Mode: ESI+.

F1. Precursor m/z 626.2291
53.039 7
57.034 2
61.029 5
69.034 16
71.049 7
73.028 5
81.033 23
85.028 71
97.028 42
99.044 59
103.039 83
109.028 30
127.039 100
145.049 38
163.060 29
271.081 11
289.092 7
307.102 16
The ion is C25H40NO17+. CE 27.5.
Annotated peaks: 307.102 = C12H19O9+; 289.092 = C12H17O8+; 271.081 = C12H15O7+; 163.060 = C6H11O5+; 145.049 = C6H9O4+; 127.039 = C6H7O3+; 109.028 = C6H5O2+; 103.039 = C4H7O3+; 99.044 = C5H7O2+; 97.028 = C5H5O2+; 85.028 = C4H5O2+; 81.033 = C5H5O+; 73.028 = C3H5O2+; 71.049 = C4H7O+; 69.034 = C4H5O+; 61.029 = C2H5O2+; 53.039 = C4H5+

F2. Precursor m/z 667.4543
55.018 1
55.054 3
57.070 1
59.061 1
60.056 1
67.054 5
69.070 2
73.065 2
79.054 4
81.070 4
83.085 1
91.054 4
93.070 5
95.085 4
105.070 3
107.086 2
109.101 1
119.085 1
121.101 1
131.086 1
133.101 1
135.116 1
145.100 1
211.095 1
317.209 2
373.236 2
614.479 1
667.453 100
C39H64NaO7+; most likely C39H64O7 as [M+Na]+. No structure assigned. CE 27.5.
Candidates for C39H64O7 [M+Na]+, with the chance of each: DG(9D3/9D3/0:0), CCCc1oc(CCCCCCCCC(=O)OCC(CO)OC(=O)CCCCCCCCc2oc(CCC)c(C)c2C)c(C)c1C: 41%; CCCCCCc1ccc(CCCCCCCC(=O)OCC(O)COC(=O)CCCCCCCc2ccc(CCCCCC)o2)o1: 7%; CCCc1oc(CCCCCCCCC(=O)OCC(O)COC(=O)CCCCCCCCc2oc(CCC)c(C)c2C)c(C)c1C (in silico): 4%; none of these: 48%
Annotated peaks: 667.453 = C39H64NaO7+ precursor; 373.236 = C23H33O4+; 317.209 = C18H30NaO3+; 211.095 = C9H16NaO4+; 145.100 = C11H13+; 135.116 = C10H15+; 133.101 = C10H13+; 131.086 = C10H11+; 121.101 = C9H13+; 119.085 = C9H11+; 109.101 = C8H13+; 107.086 = C8H11+; 105.070 = C8H9+; 95.085 = C7H11+; 93.070 = C7H9+; 91.054 = C7H7+; 83.085 = C6H11+; 81.070 = C6H9+; 79.054 = C6H7+; 73.065 = C4H9O+; 69.070 = C5H9+; 67.054 = C5H7+; 57.070 = C4H9+; 55.054 = C4H7+; 55.018 = C3H3O+

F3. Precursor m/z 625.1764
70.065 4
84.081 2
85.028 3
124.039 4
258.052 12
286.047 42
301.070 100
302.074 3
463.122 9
The ion is C28H33O16+. CE 27.5.
Annotated peaks: 463.122 = C22H23O11+; 301.070 = C16H13O6+; 286.047 = C15H10O6+•; 258.052 = C14H10O5+•

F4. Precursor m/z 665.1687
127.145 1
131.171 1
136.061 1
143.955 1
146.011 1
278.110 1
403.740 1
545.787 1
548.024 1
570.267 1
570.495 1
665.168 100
Unknown. CE 27.5.

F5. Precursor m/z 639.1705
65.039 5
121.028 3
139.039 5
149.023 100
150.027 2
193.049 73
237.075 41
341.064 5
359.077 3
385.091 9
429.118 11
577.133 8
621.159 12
The ion is C32H31O14+. CE 27.5.
Annotated peaks: 621.159 = C32H29O13+; 577.133 = C30H25O12+; 429.118 = C22H21O9+; 385.091 = C20H17O8+; 341.064 = C18H13O7+; 237.075 = C12H13O5+; 193.049 = C10H9O4+; 149.023 = C8H5O3+; 139.039 = C7H7O3+; 65.039 = C5H5+

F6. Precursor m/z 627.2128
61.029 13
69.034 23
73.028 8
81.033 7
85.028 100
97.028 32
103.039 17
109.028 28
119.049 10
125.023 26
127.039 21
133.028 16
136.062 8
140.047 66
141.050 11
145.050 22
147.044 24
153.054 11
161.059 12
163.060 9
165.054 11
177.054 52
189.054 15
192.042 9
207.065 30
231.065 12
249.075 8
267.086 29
Best ion formula, uncertain: C25H39O18+. CE 27.5.
Annotated peaks: 267.086 = C13H15O6+; 249.075 = C13H13O5+; 231.065 = C13H11O4+; 207.065 = C11H11O4+; 189.054 = C11H9O3+; 177.054 = C10H9O3+; 165.054 = C9H9O3+; 163.060 = C6H11O5+; 161.059 = C10H9O2+; 153.054 = C8H9O3+; 147.044 = C9H7O2+; 145.050 = C6H9O4+; 140.047 = C7H8O3+•; 133.028 = C8H5O2+; 127.039 = C6H7O3+; 125.023 = C6H5O3+; 119.049 = C8H7O+; 109.028 = C6H5O2+; 103.039 = C4H7O3+; 97.028 = C5H5O2+; 85.028 = C4H5O2+; 81.033 = C5H5O+; 73.028 = C3H5O2+; 69.034 = C4H5O+; 61.029 = C2H5O2+

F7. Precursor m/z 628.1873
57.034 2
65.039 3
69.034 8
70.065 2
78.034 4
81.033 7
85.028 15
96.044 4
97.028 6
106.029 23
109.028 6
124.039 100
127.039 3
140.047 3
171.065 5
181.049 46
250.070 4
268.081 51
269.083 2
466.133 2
The ion is C27H34NO16+. CE 27.5.
Annotated peaks: 268.081 = C12H14NO6+; 250.070 = C12H12NO5+; 181.049 = C9H9O4+; 171.065 = C8H11O4+; 124.039 = C6H6NO2+; 109.028 = C6H5O2+; 106.029 = C6H4NO+; 97.028 = C5H5O2+; 96.044 = C5H6NO+; 85.028 = C4H5O2+; 81.033 = C5H5O+; 78.034 = C5H4N+; 69.034 = C4H5O+

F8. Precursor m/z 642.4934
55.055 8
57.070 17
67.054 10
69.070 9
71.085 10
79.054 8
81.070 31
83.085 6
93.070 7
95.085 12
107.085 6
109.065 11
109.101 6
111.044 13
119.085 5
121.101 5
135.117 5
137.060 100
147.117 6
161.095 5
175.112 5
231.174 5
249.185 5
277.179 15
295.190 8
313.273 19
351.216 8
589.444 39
C36H68NO8+; most likely C36H64O8 as [M+NH4]+. No structure assigned. CE 27.5.
Annotated peaks: 589.444 = C36H61O6+; 351.216 = C20H31O5+; 313.273 = C19H37O3+; 295.190 = C17H27O4+; 277.179 = C17H25O3+; 249.185 = C16H25O2+; 231.174 = C16H23O+; 175.112 = C12H15O+; 161.095 = C11H13O+; 147.117 = C11H15+; 137.060 = C8H9O2+; 135.117 = C10H15+; 121.101 = C9H13+; 119.085 = C9H11+; 111.044 = C6H7O2+; 109.101 = C8H13+; 109.065 = C7H9O+; 107.085 = C8H11+; 95.085 = C7H11+; 93.070 = C7H9+; 83.085 = C6H11+; 81.070 = C6H9+; 79.054 = C6H7+; 71.085 = C5H11+; 69.070 = C5H9+; 67.054 = C5H7+; 57.070 = C4H9+; 55.055 = C4H7+

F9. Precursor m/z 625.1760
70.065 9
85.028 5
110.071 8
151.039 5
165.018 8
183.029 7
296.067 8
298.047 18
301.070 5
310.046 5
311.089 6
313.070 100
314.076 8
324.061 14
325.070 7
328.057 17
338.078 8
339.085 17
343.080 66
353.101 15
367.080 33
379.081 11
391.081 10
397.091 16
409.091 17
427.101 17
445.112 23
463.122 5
The ion is C28H33O16+. CE 27.5.
Annotated peaks: 463.122 = C22H23O11+; 445.112 = C22H21O10+; 427.101 = C22H19O9+; 397.091 = C21H17O8+; 367.080 = C20H15O7+; 353.101 = C20H17O6+; 343.080 = C18H15O7+; 339.085 = C19H15O6+; 328.057 = C17H12O7+•; 325.070 = C18H13O6+; 324.061 = C18H12O6+•; 313.070 = C17H13O6+; 301.070 = C16H13O6+; 298.047 = C16H10O6+•; 183.029 = C8H7O5+; 165.018 = C8H5O4+; 151.039 = C8H7O3+; 85.028 = C4H5O2+

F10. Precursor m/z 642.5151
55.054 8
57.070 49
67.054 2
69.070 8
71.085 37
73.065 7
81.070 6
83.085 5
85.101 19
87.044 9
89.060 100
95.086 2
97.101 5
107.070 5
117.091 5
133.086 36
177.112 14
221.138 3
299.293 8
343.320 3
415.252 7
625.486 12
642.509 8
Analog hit: Polidocanol | CCCCCCCCCCCCOCCOCCOCCOCCOCCOCCOCCOCCOCCO | [M+NH4]+ | delta +42.0470 | +C3H6. (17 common, 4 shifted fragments) Likely C33H68O10, observed as [M+NH4]+. Reads as C3H6 more (longer chain). The scaffold is a hypothesis. CE 27.5.
Annotated peaks: 642.509 = C33H72NO10+ precursor; 625.486 = C33H69O10+; 415.252 = C18H39O10+; 343.320 = C21H43O3+; 299.293 = C19H39O2+; 221.138 = C10H21O5+; 177.112 = C8H17O4+; 133.086 = C6H13O3+; 117.091 = C6H13O2+; 107.070 = C4H11O3+; 97.101 = C7H13+; 89.060 = C4H9O2+; 87.044 = C4H7O2+; 85.101 = C6H13+; 83.085 = C6H11+; 73.065 = C4H9O+; 71.085 = C5H11+; 69.070 = C5H9+; 57.070 = C4H9+; 55.054 = C4H7+

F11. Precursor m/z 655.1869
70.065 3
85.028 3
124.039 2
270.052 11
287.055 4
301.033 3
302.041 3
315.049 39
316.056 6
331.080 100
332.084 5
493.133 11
The ion is C29H35O17+. CE 27.5.
Annotated peaks: 493.133 = C23H25O12+; 331.080 = C17H15O7+; 315.049 = C16H11O7+; 287.055 = C15H11O6+; 270.052 = C15H10O5+•

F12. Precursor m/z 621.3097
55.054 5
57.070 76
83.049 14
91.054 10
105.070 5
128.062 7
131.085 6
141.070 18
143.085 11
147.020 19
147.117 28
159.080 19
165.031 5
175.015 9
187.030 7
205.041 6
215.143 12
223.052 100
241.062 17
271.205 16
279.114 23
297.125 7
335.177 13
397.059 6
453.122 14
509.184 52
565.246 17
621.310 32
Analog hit: Bis (2,4-di-tert-butylphenyl) pentaerythritol diphosphite | CC(C)(C)c1ccc(OP2OCC3(CO2)COP(Oc2ccc(C(C)(C)C)cc2C(C)(C)C)OC3)c(C(C)(C)C)c1 | [M+H]+ | delta +15.9949 | +O. (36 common, 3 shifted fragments) Likely C33H50O7P2, observed as [M+H]+. Likely change: an extra oxygen (hydroxylated or oxidized form). The link is tentative. CE 27.5.
Annotated peaks: 621.310 = C33H51O7P2+ precursor; 509.184 = C25H35O7P2+; 453.122 = C21H27O7P2+; 335.177 = C19H28O3P+; 297.125 = C15H22O4P+; 279.114 = C15H20O3P+; 271.205 = C19H27O+; 241.062 = C11H14O4P+; 223.052 = C11H12O3P+; 215.143 = C15H19O+; 175.015 = C6H8O4P+; 165.031 = C5H10O4P+; 159.080 = C11H11O+; 147.117 = C11H15+; 147.020 = C5H8O3P+; 143.085 = C11H11+; 141.070 = C11H9+; 131.085 = C10H11+; 105.070 = C8H9+; 91.054 = C7H7+; 83.049 = C5H7O+; 57.070 = C4H9+; 55.054 = C4H7+

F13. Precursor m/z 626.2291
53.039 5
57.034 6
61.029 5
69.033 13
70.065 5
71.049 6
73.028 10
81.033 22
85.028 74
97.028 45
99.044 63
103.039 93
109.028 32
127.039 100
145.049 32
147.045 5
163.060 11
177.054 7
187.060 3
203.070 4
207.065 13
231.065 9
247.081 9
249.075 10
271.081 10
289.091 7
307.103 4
The ion is C25H40NO17+. Class: Saccharolipids. CE 27.5.
Annotated peaks: 289.091 = C12H17O8+; 271.081 = C12H15O7+; 249.075 = C13H13O5+; 247.081 = C10H15O7+; 231.065 = C13H11O4+; 207.065 = C11H11O4+; 177.054 = C10H9O3+; 163.060 = C6H11O5+; 147.045 = C9H7O2+; 145.049 = C6H9O4+; 127.039 = C6H7O3+; 109.028 = C6H5O2+; 103.039 = C4H7O3+; 99.044 = C5H7O2+; 97.028 = C5H5O2+; 85.028 = C4H5O2+; 81.033 = C5H5O+; 73.028 = C3H5O2+; 71.049 = C4H7O+; 69.033 = C4H5O+; 61.029 = C2H5O2+; 57.034 = C3H5O+; 53.039 = C4H5+

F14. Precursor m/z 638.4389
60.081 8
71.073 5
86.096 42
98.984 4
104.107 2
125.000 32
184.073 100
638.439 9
The ion is C32H65NO9P+. Class: Glycerophospholipids. CE 27.5.
Annotated peaks: 638.439 = C32H65NO9P+ precursor; 184.073 = C5H15NO4P+; 125.000 = C2H6O4P+; 98.984 = H4O4P+; 86.096 = C5H12N+; 60.081 = C3H10N+

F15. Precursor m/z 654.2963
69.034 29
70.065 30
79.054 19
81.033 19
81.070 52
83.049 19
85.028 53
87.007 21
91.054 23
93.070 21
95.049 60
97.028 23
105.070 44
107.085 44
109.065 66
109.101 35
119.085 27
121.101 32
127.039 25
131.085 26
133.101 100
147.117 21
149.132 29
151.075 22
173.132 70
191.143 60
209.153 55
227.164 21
The ion is C28H48NO16+. CE 27.5.
Annotated peaks: 227.164 = C13H23O3+; 209.153 = C13H21O2+; 191.143 = C13H19O+; 173.132 = C13H17+; 151.075 = C9H11O2+; 149.132 = C11H17+; 147.117 = C11H15+; 133.101 = C10H13+; 131.085 = C10H11+; 127.039 = C6H7O3+; 121.101 = C9H13+; 119.085 = C9H11+; 109.101 = C8H13+; 109.065 = C7H9O+; 107.085 = C8H11+; 105.070 = C8H9+; 97.028 = C5H5O2+; 95.049 = C6H7O+; 93.070 = C7H9+; 91.054 = C7H7+; 87.007 = C3H3O3+; 85.028 = C4H5O2+; 83.049 = C5H7O+; 81.070 = C6H9+; 81.033 = C5H5O+; 79.054 = C6H7+; 69.034 = C4H5O+

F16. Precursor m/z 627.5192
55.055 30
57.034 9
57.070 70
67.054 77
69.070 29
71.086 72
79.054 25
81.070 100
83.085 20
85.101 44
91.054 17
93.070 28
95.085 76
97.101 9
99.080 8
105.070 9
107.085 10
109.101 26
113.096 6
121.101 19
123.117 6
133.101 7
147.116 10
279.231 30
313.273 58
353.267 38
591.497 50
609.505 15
C37H71O7+; most likely C37H70O7 as [M+H]+. No structure assigned. CE 27.5.
Annotated peaks: 591.497 = C37H67O5+; 353.267 = C21H37O4+; 313.273 = C19H37O3+; 279.231 = C18H31O2+; 147.116 = C11H15+; 133.101 = C10H13+; 123.117 = C9H15+; 121.101 = C9H13+; 113.096 = C7H13O+; 109.101 = C8H13+; 107.085 = C8H11+; 105.070 = C8H9+; 99.080 = C6H11O+; 97.101 = C7H13+; 95.085 = C7H11+; 93.070 = C7H9+; 91.054 = C7H7+; 85.101 = C6H13+; 83.085 = C6H11+; 81.070 = C6H9+; 79.054 = C6H7+; 71.086 = C5H11+; 69.070 = C5H9+; 67.054 = C5H7+; 57.070 = C4H9+; 57.034 = C3H5O+; 55.055 = C4H7+

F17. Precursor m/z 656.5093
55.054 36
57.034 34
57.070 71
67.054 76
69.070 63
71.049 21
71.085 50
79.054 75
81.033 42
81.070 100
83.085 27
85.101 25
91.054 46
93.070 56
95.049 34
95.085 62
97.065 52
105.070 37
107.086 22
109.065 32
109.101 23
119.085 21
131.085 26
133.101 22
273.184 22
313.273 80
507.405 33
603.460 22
C37H70NO8+; most likely C37H66O8 as [M+NH4]+. No structure assigned. Class: Fatty Acyls. CE 27.5.
Candidates for C37H66O8 [M+NH4]+, with the chance of each: CCCCCCCCCCCCCCCC(=O)OCC(O)COC(=O)CC=CCC1C(O)CC(O)C1C=CC(O)CCCCC: 8%; Bullatalicin, CCCCCCCCCCC(O)C1CCC(C(O)CCC(O)C2CCC(CCCCCCCC(O)CC3=CC(C)OC3=O)O2)O1: 4%; none of these: 88%
Annotated peaks: 603.460 = C37H63O6+; 507.405 = C31H55O5+; 313.273 = C19H37O3+; 273.184 = C18H25O2+; 133.101 = C10H13+; 131.085 = C10H11+; 119.085 = C9H11+; 109.101 = C8H13+; 109.065 = C7H9O+; 107.086 = C8H11+; 105.070 = C8H9+; 97.065 = C6H9O+; 95.085 = C7H11+; 95.049 = C6H7O+; 93.070 = C7H9+; 91.054 = C7H7+; 85.101 = C6H13+; 83.085 = C6H11+; 81.070 = C6H9+; 81.033 = C5H5O+; 79.054 = C6H7+; 71.085 = C5H11+; 71.049 = C4H7O+; 69.070 = C5H9+; 67.054 = C5H7+; 57.070 = C4H9+; 57.034 = C3H5O+; 55.054 = C4H7+

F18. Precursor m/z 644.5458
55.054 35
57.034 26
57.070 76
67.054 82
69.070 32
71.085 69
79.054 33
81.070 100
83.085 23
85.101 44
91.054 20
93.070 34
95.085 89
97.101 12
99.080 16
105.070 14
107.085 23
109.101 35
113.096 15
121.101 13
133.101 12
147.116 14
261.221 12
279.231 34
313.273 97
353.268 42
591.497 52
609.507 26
The ion is C37H74NO7+. CE 27.5.
Annotated peaks: 609.507 = C37H69O6+; 591.497 = C37H67O5+; 353.268 = C21H37O4+; 313.273 = C19H37O3+; 279.231 = C18H31O2+; 261.221 = C18H29O+; 147.116 = C11H15+; 133.101 = C10H13+; 121.101 = C9H13+; 113.096 = C7H13O+; 109.101 = C8H13+; 107.085 = C8H11+; 105.070 = C8H9+; 99.080 = C6H11O+; 97.101 = C7H13+; 95.085 = C7H11+; 93.070 = C7H9+; 91.054 = C7H7+; 85.101 = C6H13+; 83.085 = C6H11+; 81.070 = C6H9+; 79.054 = C6H7+; 71.085 = C5H11+; 69.070 = C5H9+; 67.054 = C5H7+; 57.070 = C4H9+; 57.034 = C3H5O+; 55.054 = C4H7+

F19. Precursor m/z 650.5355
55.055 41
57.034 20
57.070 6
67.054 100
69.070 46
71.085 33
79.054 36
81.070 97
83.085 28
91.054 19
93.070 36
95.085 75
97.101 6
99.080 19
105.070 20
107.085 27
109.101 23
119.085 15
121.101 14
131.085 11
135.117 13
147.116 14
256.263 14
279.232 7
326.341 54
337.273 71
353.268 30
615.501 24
The ion is C39H72NO6+. CE 27.5.
Annotated peaks: 353.268 = C21H37O4+; 337.273 = C21H37O3+; 326.341 = C21H44NO+; 279.232 = C18H31O2+; 256.263 = C16H34NO+; 147.116 = C11H15+; 135.117 = C10H15+; 131.085 = C10H11+; 121.101 = C9H13+; 119.085 = C9H11+; 109.101 = C8H13+; 107.085 = C8H11+; 105.070 = C8H9+; 99.080 = C6H11O+; 97.101 = C7H13+; 95.085 = C7H11+; 93.070 = C7H9+; 91.054 = C7H7+; 83.085 = C6H11+; 81.070 = C6H9+; 79.054 = C6H7+; 71.085 = C5H11+; 69.070 = C5H9+; 67.054 = C5H7+; 57.070 = C4H9+; 57.034 = C3H5O+; 55.055 = C4H7+

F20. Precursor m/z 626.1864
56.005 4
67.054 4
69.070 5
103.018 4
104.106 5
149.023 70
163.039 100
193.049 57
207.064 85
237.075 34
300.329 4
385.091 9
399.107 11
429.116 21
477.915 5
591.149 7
C31H32NO13+; most likely C31H28O13 as [M+NH4]+. No structure assigned. CE 27.5.
Candidates for C31H28O13 [M+NH4]+, with the chance of each: COC(=O)c1ccc(C(=O)OCCOC(=O)c2ccc(C(=O)OCCOC(=O)c3ccc(C(=O)OCCO)cc3)cc2)cc1 (in silico): 15%; none of these: 85%
Annotated peaks: 591.149 = C31H27O12+; 429.116 = C22H21O9+; 399.107 = C21H19O8+; 385.091 = C20H17O8+; 237.075 = C12H13O5+; 207.064 = C11H11O4+; 193.049 = C10H9O4+; 163.039 = C9H7O3+; 149.023 = C8H5O3+; 69.070 = C5H9+; 67.054 = C5H7+

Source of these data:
Species named by the depositors: Triticum aestivum
Instrument: Q Exactive
Data set: Reference metabolome of Triticum aestivum, several tissues, redundant spectra removed
